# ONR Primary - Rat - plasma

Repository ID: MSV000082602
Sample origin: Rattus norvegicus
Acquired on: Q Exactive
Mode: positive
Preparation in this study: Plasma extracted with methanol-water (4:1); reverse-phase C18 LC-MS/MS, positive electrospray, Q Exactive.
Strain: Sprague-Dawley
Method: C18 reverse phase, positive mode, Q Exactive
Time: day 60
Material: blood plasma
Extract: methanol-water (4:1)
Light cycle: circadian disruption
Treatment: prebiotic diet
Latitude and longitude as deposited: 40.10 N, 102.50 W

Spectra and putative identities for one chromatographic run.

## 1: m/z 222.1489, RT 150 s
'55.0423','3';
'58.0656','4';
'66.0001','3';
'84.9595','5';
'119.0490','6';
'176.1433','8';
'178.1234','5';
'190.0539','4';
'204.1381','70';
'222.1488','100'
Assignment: Composition C13H20NO2+; not identified further.
Peaks:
  222.1488 = C13H20NO2+ precursor
  204.1381 = C13H18NO+ (H2O lost)
  178.1234 = C11H16NO+ (C2H4O lost)
  176.1433 = C12H18N+ (CH2O2 lost)
  119.0490 = C8H7O+ (C5H13NO lost)
  58.0656 = C3H8N+ (C10H12O2 lost)

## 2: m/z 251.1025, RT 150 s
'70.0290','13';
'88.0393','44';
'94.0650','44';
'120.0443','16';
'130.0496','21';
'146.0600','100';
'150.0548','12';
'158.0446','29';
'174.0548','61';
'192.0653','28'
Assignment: [M+H]+ of C12H14N2O4; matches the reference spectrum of CC(=O)NC(CC(=O)c1ccccc1N)C(=O)O.
Peaks:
  192.0653 = C10H10NO3+ (C2H5NO lost)
  174.0548 = C10H8NO2+ (C2H7NO2 lost)
  158.0446 = C6H8NO4+ (C6H7N lost)
  150.0548 = C8H8NO2+ (C4H7NO2 lost)
  146.0600 = C9H8NO+ (C3H7NO3 lost)
  130.0496 = C5H8NO3+ (C7H7NO lost)
  120.0443 = C7H6NO+ (C5H9NO3 lost)
  94.0650 = C6H8N+ (C6H7NO4 lost)
  88.0393 = C3H6NO2+ (C9H9NO2 lost)
  70.0290 = C3H4NO+ (C9H11NO3 lost)

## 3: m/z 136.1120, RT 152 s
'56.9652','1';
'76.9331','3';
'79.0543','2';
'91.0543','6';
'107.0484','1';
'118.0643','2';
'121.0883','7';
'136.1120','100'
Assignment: Composition C9H14N+; not identified further.
Peaks:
  136.1120 = C9H14N+ precursor
  121.0883 = C8H11N+•
  91.0543 = C7H7+ (C2H7N lost)
  79.0543 = C6H7+ (C3H7N lost)

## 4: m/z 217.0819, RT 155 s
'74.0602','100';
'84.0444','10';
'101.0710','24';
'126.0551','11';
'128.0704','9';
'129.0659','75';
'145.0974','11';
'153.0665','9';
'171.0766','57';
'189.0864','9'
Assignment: Composition C8H13N2O5+; not identified further.
Peaks:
  189.0864 = C7H13N2O4+ (CO lost)
  171.0766 = C7H11N2O3+ (CH2O2 lost)
  153.0665 = C7H9N2O2+ (CH2O2 + H2O lost)
  145.0974 = C6H13N2O2+ (C2O3 lost)
  129.0659 = C5H9N2O2+ (C3H4O3 lost)
  128.0704 = C6H10NO2+ (C2H3NO3 lost)
  126.0551 = C6H8NO2+ (C2H5NO3 lost)
  101.0710 = C4H9N2O+ (C4H4O4 lost)
  84.0444 = C4H6NO+ (C4H7NO4 lost)
  74.0602 = C3H8NO+ (C5H5NO4 lost)
Possible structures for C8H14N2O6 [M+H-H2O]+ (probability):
  Thr-Asp, CC(O)C(N)C(=O)NC(CC(=O)O)C(=O)O, p=44%
  something else, p=56%

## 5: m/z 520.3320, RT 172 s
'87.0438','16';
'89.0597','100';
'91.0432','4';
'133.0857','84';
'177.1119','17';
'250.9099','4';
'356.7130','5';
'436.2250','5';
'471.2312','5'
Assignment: Best structure, with high confidence: undecaethylene glycol, OCCOCCOCCOCCOCCOCCOCCOCCOCCOCCOCCO (C22H46O12, [M+NH4]+).
Peaks:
  177.1119 = C8H17O4+
  133.0857 = C6H13O3+
  89.0597 = C4H9O2+
  87.0438 = C4H7O2+
Possible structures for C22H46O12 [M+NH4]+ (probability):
  undecaethylene glycol, OCCOCCOCCOCCOCCOCCOCCOCCOCCOCCOCCO, p=95%
  something else, p=5%

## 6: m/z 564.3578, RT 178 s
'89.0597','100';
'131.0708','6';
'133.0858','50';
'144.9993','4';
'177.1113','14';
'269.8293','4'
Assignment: Best structure, with high confidence: dodecaethylene glycol, OCCOCCOCCOCCOCCOCCOCCOCCOCCOCCOCCOCCO (C24H50O13, [M+NH4]+).
Peaks:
  177.1113 = C8H17O4+
  133.0858 = C6H13O3+
  131.0708 = C6H11O3+
  89.0597 = C4H9O2+
Possible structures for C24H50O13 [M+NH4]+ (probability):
  dodecaethylene glycol, OCCOCCOCCOCCOCCOCCOCCOCCOCCOCCOCCOCCO, p=95%
  something else, p=5%

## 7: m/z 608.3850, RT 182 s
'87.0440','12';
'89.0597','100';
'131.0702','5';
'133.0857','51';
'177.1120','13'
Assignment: Best structure, with high confidence: HO-PEG13-OH, OCCOCCOCCOCCOCCOCCOCCOCCOCCOCCOCCOCCOCCO (C26H54O14, [M+NH4]+).
Peaks:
  177.1120 = C8H17O4+
  133.0857 = C6H13O3+
  131.0702 = C6H11O3+
  89.0597 = C4H9O2+
  87.0440 = C4H7O2+
Possible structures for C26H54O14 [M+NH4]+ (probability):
  HO-PEG13-OH, OCCOCCOCCOCCOCCOCCOCCOCCOCCOCCOCCOCCOCCO, p=97%
  something else, p=3%

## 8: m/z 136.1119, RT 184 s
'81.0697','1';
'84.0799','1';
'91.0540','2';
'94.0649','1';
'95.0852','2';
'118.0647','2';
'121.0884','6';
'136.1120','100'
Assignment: Composition C9H14N+; not identified further.
Peaks:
  136.1120 = C9H14N+ precursor
  121.0884 = C8H11N+•
  95.0852 = C7H11+ (C2H3N lost)
  94.0649 = C6H8N+ (C3H6 lost)
  91.0540 = C7H7+ (C2H7N lost)
  84.0799 = C5H10N+ (C4H4 lost)
  81.0697 = C6H9+ (C3H5N lost)
